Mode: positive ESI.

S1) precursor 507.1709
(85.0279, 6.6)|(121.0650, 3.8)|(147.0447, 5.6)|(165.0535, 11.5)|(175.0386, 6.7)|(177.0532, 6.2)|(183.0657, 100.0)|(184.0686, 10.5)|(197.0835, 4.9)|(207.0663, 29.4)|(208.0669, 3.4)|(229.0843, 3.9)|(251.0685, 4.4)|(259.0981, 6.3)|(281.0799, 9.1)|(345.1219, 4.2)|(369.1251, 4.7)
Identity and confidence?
Ion C21H31O14+, likely [M+H]+ of C21H30O14; structure open. Estimated probability 0.98. Elutes at 114 s.
Annotated peaks: m/z 207.0663 C11H11O4+ | m/z 183.0657 C9H11O4+ | m/z 175.0386 C10H7O3+ | m/z 147.0447 C9H7O2+ | m/z 85.0279 C4H5O2+

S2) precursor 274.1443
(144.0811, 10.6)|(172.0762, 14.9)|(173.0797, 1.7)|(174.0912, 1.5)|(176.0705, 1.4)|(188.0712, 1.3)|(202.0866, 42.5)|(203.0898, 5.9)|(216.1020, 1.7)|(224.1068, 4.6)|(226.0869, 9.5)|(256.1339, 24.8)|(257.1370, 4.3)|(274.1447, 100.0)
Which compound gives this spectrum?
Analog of Ribalinine (Cn1c2c(c(=O)c3ccccc31)CC(O)C(C)(C)O2); mass difference +14.0157, +CH2. That gives C16H19NO3 ([M+H]+). The formula is firmer than the structure. Elutes at 20 s.
Annotated peaks: m/z 274.1447 C16H20NO3+ (precursor) | m/z 256.1339 C16H18NO2+ loss of H2O | m/z 226.0869 C14H12NO2+ loss of C2H8O | m/z 224.1068 C15H14NO+ loss of CH6O2 | m/z 216.1020 C13H14NO2+ loss of C3H6O | m/z 202.0866 C12H12NO2+ loss of C4H8O | m/z 188.0712 C11H10NO2+ loss of C5H10O | m/z 176.0705 C10H10NO2+ loss of C6H10O | m/z 174.0912 C11H12NO+ | m/z 172.0762 C11H10NO+ | m/z 144.0811 C10H10N+

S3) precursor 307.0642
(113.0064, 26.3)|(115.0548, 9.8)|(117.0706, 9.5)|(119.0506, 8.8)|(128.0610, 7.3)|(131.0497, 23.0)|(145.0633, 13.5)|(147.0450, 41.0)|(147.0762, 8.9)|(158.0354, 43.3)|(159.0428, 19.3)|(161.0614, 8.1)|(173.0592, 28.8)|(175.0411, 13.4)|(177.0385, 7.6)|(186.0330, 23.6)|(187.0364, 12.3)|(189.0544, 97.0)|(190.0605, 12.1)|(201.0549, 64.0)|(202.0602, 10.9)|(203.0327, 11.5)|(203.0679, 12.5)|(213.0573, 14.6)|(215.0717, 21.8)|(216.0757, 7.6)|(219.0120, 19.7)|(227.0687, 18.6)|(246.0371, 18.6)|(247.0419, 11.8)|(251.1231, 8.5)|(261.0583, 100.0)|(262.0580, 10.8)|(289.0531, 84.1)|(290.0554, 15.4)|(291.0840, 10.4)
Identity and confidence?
Ion C15H15O5S+, likely [M+H]+ of C15H14O5S; structure open. Estimated probability 0.90. Elutes at 159 s.
Annotated peaks: m/z 289.0531 C15H13O4S+ loss of H2O | m/z 261.0583 C14H13O3S+ loss of CH2O2 | m/z 247.0419 C13H11O3S+ loss of C2H4O2 | m/z 219.0120 C11H7O3S+ loss of C4H8O2 | m/z 201.0549 C12H9O3+ | m/z 189.0544 C11H9O3+ | m/z 173.0592 C11H9O2+ | m/z 158.0354 C10H6O2+• | m/z 147.0450 C9H7O2+ | m/z 131.0497 C9H7O+ | m/z 117.0706 C9H9+ | m/z 115.0548 C9H7+ | m/z 113.0064 C5H5OS+

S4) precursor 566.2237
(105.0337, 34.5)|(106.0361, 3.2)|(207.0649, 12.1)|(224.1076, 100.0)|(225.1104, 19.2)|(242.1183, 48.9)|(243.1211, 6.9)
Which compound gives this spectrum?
Ion formula C27H36NO12+; adduct and structure open. Estimated probability 0.92. Elutes at 139 s.
Annotated peaks: m/z 242.1183 C15H16NO2+ | m/z 224.1076 C15H14NO+ | m/z 207.0649 C11H11O4+ | m/z 105.0337 C7H5O+

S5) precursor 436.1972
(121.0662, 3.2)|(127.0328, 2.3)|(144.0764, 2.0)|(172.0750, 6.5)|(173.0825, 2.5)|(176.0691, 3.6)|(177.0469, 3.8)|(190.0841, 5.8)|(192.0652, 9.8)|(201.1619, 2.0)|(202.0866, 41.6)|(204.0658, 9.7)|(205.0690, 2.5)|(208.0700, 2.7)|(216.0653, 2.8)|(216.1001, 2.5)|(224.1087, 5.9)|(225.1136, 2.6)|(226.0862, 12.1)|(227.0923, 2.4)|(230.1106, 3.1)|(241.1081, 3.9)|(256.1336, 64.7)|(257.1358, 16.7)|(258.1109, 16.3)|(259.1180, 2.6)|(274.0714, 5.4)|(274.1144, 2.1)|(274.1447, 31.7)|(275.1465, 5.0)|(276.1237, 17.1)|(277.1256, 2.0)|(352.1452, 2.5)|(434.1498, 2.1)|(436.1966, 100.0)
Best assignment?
Ion C22H30NO8+, likely [M+H]+ of C22H29NO8; structure open. Estimated probability 0.95. Elutes at 99 s.
Annotated peaks: m/z 436.1966 C22H30NO8+ (precursor) | m/z 276.1237 C15H18NO4+ | m/z 274.1447 C16H20NO3+ | m/z 274.0714 C14H12NO5+ | m/z 259.1180 C12H19O6+ | m/z 258.1109 C12H18O6+• | m/z 256.1336 C16H18NO2+ | m/z 241.1081 C12H17O5+ | m/z 226.0862 C14H12NO2+ | m/z 216.0653 C12H10NO3+ | m/z 204.0658 C11H10NO3+ | m/z 202.0866 C12H12NO2+ | m/z 192.0652 C10H10NO3+ | m/z 172.0750 C11H10NO+

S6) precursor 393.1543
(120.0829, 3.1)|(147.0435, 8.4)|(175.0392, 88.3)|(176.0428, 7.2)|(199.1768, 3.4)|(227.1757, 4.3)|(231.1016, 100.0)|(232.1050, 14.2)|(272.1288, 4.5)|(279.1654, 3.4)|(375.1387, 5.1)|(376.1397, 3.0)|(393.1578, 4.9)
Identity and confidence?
Ion C20H25O8+, likely [M+H]+ of C20H24O8; structure open. Estimated probability 0.90. Elutes at 170 s.
Structure candidates for C20H24O8 [M+H]+, most likely first: CC(C)=CCc1cc2ccc(=O)oc2cc1OC1OC(CO)C(O)C(O)C1O 14% | CC(C)=CCc1c(OC2(O)C(CO)OCC(O)C2O)ccc2ccc(=O)oc12 7% | CC(C)=CCc1ccc2oc(=O)c(OC3OC(CO)C(O)C(O)C3O)cc2c1 5% | CC(C)=CCc1c(OC2OC(CO)C(O)C(O)C2O)ccc2ccc(=O)oc12 4% | something else 70%
Annotated peaks: m/z 393.1578 C20H25O8+ (precursor) | m/z 231.1016 C14H15O3+ | m/z 175.0392 C10H7O3+ | m/z 147.0435 C9H7O2+

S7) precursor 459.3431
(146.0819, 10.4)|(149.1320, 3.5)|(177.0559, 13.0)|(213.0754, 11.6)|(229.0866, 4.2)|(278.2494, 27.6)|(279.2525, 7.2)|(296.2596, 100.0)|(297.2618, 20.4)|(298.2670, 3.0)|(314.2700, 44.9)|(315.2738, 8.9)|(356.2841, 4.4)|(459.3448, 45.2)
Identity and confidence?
Ion C24H47N2O6+, likely [M+H]+ of C24H46N2O6; structure open. Class: Organooxygen compounds. Estimated probability 0.96. Elutes at 169 s.
Annotated peaks: m/z 459.3448 C24H47N2O6+ (precursor) | m/z 314.2700 C18H36NO3+ | m/z 296.2596 C18H34NO2+ | m/z 229.0866 C14H13O3+ | m/z 213.0754 C10H13O5+ | m/z 146.0819 C6H12NO3+

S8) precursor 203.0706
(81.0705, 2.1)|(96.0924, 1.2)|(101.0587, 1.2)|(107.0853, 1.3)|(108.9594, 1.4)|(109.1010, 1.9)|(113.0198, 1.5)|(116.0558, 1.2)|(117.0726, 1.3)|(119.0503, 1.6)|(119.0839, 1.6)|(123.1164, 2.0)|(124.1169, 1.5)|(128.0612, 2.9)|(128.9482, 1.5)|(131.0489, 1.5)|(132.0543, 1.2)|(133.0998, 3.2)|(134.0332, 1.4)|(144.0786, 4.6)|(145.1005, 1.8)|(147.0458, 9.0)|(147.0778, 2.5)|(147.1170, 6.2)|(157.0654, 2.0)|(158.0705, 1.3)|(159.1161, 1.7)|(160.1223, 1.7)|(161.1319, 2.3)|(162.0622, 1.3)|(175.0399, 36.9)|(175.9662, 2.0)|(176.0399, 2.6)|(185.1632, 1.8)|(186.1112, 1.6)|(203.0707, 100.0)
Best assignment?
Ion formula C12H11O3+; adduct and structure open. Estimated probability 0.90. Elutes at 126 s.
Structure candidates for C12H10O3 [M+H]+, most likely first: 7-hydroxy-8-prop-2-enylchromen-2-one, C=CCc1c(O)ccc2ccc(=O)oc12 13% | 6-hydroxy-5-prop-2-enylchromen-2-one, C=CCc1c(O)ccc2oc(=O)ccc12 6% | 7-hydroxy-3-prop-2-enylchromen-2-one, C=CCc1cc2ccc(O)cc2oc1=O 4% | something else 77%
Annotated peaks: m/z 203.0707 C12H11O3+ (precursor) | m/z 175.0399 C10H7O3+ loss of C2H4 | m/z 157.0654 C11H9O+ loss of CH2O2 | m/z 131.0489 C9H7O+ loss of C3H4O2

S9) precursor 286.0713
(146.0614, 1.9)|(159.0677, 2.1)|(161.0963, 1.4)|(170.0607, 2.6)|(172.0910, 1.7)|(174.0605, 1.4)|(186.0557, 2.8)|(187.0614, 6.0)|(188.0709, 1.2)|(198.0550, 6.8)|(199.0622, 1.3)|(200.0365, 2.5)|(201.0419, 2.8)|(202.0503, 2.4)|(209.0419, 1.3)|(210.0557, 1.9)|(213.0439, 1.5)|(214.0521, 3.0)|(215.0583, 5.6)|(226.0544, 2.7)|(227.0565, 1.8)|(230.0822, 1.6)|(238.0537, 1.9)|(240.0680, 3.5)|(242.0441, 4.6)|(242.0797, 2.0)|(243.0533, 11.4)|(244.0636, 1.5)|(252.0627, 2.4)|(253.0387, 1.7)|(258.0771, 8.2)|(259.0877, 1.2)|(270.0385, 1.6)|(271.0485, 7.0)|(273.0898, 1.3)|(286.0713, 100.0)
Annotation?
Ion C15H12NO5+, likely [M+H]+ of C15H11NO5; structure open. Estimated probability 0.94. Elutes at 139 s.
Structure candidates for C15H11NO5 [M+H]+, most likely first: COC1=CC(=O)c2c(c(O)c3cc(C)[nH]cc-3c2=O)C1=O 19% | 1-(7-methoxy-4-methyl-2-oxochromen-6-yl)pyrrole-2,5-dione, COc1cc2oc(=O)cc(C)c2cc1N1C(=O)C=CC1=O 4% | COc1cccc2[nH]cc(C3=C(O)C(=O)C=C(O)C3=O)c12 4% | something else 73%
Annotated peaks: m/z 286.0713 C15H12NO5+ (precursor) | m/z 271.0485 C14H9NO5+• | m/z 258.0771 C14H12NO4+ loss of CO | m/z 243.0533 C13H9NO4+• | m/z 242.0441 C13H8NO4+ loss of C2H4O | m/z 230.0822 C13H12NO3+ loss of C2O2 | m/z 215.0583 C12H9NO3+• | m/z 210.0557 C13H8NO2+ loss of C2H4O3 | m/z 202.0503 C11H8NO3+ loss of C4H4O2 | m/z 201.0419 C11H7NO3+• | m/z 199.0622 C12H9NO2+• | m/z 198.0550 C12H8NO2+ loss of C3H4O3 | m/z 188.0709 C11H10NO2+ loss of C4H2O3 | m/z 186.0557 C11H8NO2+ | m/z 170.0607 C11H8NO+ | m/z 159.0677 C10H9NO+•

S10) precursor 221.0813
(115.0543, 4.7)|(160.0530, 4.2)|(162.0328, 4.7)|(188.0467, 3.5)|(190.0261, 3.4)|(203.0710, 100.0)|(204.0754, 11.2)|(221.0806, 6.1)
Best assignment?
Ion formula C12H13O4+; adduct and structure open. Estimated probability 0.99. Elutes at 165 s.
Annotated peaks: m/z 221.0806 C12H13O4+ (precursor) | m/z 203.0710 C12H11O3+ loss of H2O | m/z 115.0543 C9H7+

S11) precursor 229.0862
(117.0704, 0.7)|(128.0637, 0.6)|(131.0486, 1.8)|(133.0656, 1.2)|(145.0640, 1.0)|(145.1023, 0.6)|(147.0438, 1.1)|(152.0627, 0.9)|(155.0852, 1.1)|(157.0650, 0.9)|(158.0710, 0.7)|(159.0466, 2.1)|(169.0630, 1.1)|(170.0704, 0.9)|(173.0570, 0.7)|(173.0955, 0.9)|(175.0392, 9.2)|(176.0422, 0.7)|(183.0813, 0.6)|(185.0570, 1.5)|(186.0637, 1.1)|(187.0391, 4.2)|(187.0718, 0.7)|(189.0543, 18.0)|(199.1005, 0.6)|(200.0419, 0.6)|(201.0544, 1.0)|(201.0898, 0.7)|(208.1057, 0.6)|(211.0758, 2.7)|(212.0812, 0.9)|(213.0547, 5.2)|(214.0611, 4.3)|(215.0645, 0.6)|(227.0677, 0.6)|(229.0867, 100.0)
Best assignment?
Level 3: related to the [M+H-H2O]+ ion of Micromarin F, COc1ccc2ccc(=O)oc2c1CC=C(C)CO, with -CH2 (-14.0157 Da). That gives C14H13O3+. The formula is firmer than the structure. Elutes at 178 s.
Annotated peaks: m/z 229.0867 C14H13O3+ (precursor) | m/z 213.0547 C13H9O3+ loss of CH4 | m/z 211.0758 C14H11O2+ loss of H2O | m/z 201.0544 C12H9O3+ loss of C2H4 | m/z 189.0543 C11H9O3+ loss of C3H4 | m/z 187.0391 C11H7O3+ loss of C3H6 | m/z 183.0813 C13H11O+ loss of CH2O2 | m/z 175.0392 C10H7O3+ loss of C4H6 | m/z 157.0650 C11H9O+ loss of C3H4O2 | m/z 155.0852 C12H11+ loss of C2H2O3 | m/z 147.0438 C9H7O2+ loss of C5H6O | m/z 145.0640 C10H9O+ loss of C4H4O2 | m/z 133.0656 C9H9O+ loss of C5H4O2 | m/z 131.0486 C9H7O+ loss of C5H6O2 | m/z 117.0704 C9H9+

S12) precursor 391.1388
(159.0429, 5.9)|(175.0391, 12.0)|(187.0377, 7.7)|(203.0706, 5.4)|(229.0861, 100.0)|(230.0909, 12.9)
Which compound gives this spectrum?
Ion formula C20H23O8+; adduct and structure open. Class: Coumarins and derivatives. Estimated probability 0.99. Elutes at 144 s.
Annotated peaks: m/z 229.0861 C14H13O3+ | m/z 203.0706 C12H11O3+ | m/z 175.0391 C10H7O3+

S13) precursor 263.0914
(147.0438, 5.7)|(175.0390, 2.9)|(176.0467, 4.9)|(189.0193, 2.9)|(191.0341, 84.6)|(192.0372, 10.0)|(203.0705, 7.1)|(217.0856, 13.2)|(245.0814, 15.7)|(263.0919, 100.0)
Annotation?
Ion formula C14H15O5+; adduct and structure open. Class: Coumarins and derivatives. Estimated probability 1.00. Elutes at 163 s.
Annotated peaks: m/z 263.0919 C14H15O5+ (precursor) | m/z 245.0814 C14H13O4+ loss of H2O | m/z 217.0856 C13H13O3+ loss of CH2O2 | m/z 203.0705 C12H11O3+ loss of C2H4O2 | m/z 191.0341 C10H7O4+ loss of C4H8O | m/z 147.0438 C9H7O2+

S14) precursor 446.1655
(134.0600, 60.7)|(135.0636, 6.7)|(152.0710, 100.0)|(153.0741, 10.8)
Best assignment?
Ion C19H28NO11+, likely [M+H]+ of C19H27NO11; structure open. Estimated probability 0.97. Elutes at 127 s.
Structure candidates for C19H27NO11 [M+H]+, most likely first: Lucuminamide, NC(=O)C(OC1OC(COC2OCC(O)C(O)C2O)C(O)C(O)C1O)c1ccccc1 7% | CNc1ccccc1C(=O)OC1OC(COC2OCC(O)C(O)C2O)C(O)C(O)C1O (in silico) 5% | CNc1ccccc1C(=O)OC1OC(COC2OCC(O)(CO)C2O)C(O)C(O)C1O (in silico) 3% | something else 85%
Annotated peaks: m/z 152.0710 C8H10NO2+ | m/z 134.0600 C8H8NO+

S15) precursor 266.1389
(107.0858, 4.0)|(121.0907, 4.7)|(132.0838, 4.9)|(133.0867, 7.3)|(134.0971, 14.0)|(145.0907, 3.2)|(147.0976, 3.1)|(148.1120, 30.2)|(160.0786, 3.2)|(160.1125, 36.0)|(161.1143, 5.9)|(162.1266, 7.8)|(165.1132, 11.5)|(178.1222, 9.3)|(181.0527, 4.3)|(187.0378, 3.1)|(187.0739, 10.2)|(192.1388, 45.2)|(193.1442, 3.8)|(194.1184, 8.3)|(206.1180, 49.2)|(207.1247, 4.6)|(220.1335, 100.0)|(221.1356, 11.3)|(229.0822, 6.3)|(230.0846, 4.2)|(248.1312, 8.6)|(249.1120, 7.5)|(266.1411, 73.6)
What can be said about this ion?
C14H19NO4, [M+H]+: COCC(=O)N(c1c(C)cccc1C)C(C)C(=O)O or an isomer (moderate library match). Elutes at 176 s.
Annotated peaks: m/z 266.1411 C14H20NO4+ (precursor) | m/z 220.1335 C13H18NO2+ loss of CH2O2 | m/z 206.1180 C12H16NO2+ loss of C2H4O2 | m/z 194.1184 C11H16NO2+ loss of C3H4O2 | m/z 192.1388 C12H18NO+ loss of C2H2O3 | m/z 178.1222 C11H16NO+ loss of C3H4O3 | m/z 160.1125 C11H14N+ | m/z 148.1120 C10H14N+ | m/z 134.0971 C9H12N+

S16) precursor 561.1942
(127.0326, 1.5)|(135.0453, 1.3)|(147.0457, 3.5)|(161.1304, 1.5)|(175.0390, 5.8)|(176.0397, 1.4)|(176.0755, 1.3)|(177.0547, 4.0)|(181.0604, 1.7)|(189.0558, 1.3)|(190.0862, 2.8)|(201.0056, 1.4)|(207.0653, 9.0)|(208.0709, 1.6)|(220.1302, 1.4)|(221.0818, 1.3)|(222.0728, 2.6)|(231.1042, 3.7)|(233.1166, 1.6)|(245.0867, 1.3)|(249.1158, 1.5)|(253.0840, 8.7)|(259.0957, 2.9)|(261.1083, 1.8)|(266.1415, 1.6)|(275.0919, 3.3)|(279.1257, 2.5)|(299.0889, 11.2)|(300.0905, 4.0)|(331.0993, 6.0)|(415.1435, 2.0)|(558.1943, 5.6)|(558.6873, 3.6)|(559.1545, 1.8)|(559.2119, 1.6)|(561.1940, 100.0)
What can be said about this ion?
Ion formula C26H34NaO12+; adduct and structure open. Estimated probability 0.92. Elutes at 171 s.
Annotated peaks: m/z 561.1940 C26H34NaO12+ (precursor) | m/z 331.0993 C12H20NaO9+ | m/z 299.0889 C15H16NaO5+ | m/z 275.0919 C15H15O5+ | m/z 253.0840 C14H14NaO3+ | m/z 245.0867 C7H17O9+ | m/z 233.1166 C14H17O3+ | m/z 221.0818 C12H13O4+ | m/z 207.0653 C11H11O4+ | m/z 177.0547 C10H9O3+ | m/z 175.0390 C10H7O3+

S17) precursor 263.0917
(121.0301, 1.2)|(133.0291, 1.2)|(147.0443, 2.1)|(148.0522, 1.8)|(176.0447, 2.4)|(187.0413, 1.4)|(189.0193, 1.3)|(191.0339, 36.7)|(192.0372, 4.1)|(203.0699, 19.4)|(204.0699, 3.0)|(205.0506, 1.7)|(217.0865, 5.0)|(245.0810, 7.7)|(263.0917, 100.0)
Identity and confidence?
Ion formula C14H15O5+; adduct and structure open. Estimated probability 1.00. Elutes at 127 s.
Annotated peaks: m/z 263.0917 C14H15O5+ (precursor) | m/z 245.0810 C14H13O4+ loss of H2O | m/z 217.0865 C13H13O3+ loss of CH2O2 | m/z 205.0506 C11H9O4+ loss of C3H6O | m/z 203.0699 C12H11O3+ loss of C2H4O2 | m/z 191.0339 C10H7O4+ loss of C4H8O | m/z 147.0443 C9H7O2+

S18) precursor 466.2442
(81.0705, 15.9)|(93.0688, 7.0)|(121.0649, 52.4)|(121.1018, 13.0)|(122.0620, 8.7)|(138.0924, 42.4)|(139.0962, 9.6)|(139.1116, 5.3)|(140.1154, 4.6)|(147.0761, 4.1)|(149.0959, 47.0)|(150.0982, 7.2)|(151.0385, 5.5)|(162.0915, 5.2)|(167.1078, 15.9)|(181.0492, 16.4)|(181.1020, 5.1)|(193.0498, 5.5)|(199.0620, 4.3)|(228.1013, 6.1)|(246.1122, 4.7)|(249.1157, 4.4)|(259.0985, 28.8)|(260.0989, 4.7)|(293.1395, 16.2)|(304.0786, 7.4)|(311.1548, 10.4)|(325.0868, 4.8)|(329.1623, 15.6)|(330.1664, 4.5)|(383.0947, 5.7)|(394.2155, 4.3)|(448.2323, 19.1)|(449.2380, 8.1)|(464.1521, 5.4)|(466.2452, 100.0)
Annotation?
Ion C24H36NO8+, likely [M+H]+ of C24H35NO8; structure open. Estimated probability 0.91. Elutes at 131 s.
Annotated peaks: m/z 466.2452 C24H36NO8+ (precursor) | m/z 448.2323 C24H34NO7+ loss of H2O | m/z 329.1623 C19H23NO4+• | m/z 293.1395 C16H21O5+ | m/z 246.1122 C14H16NO3+ | m/z 228.1013 C14H14NO2+ | m/z 193.0498 C10H9O4+ | m/z 181.1020 C14H13+ | m/z 181.0492 C9H9O4+ | m/z 167.1078 C10H15O2+ | m/z 162.0915 C10H12NO+ | m/z 151.0385 C8H7O3+ | m/z 149.0959 C10H13O+ | m/z 139.1116 C9H15O+ | m/z 138.0924 C8H12NO+ | m/z 121.1018 C9H13+ | m/z 121.0649 C8H9O+ | m/z 81.0705 C6H9+

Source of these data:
Source: Citrus sinensis
MS platform: maXis 4G
Preparation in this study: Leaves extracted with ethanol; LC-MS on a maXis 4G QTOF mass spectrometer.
Material: leaf
Method: maXis 4G LC-MS
Extract: ethanol
Dataset: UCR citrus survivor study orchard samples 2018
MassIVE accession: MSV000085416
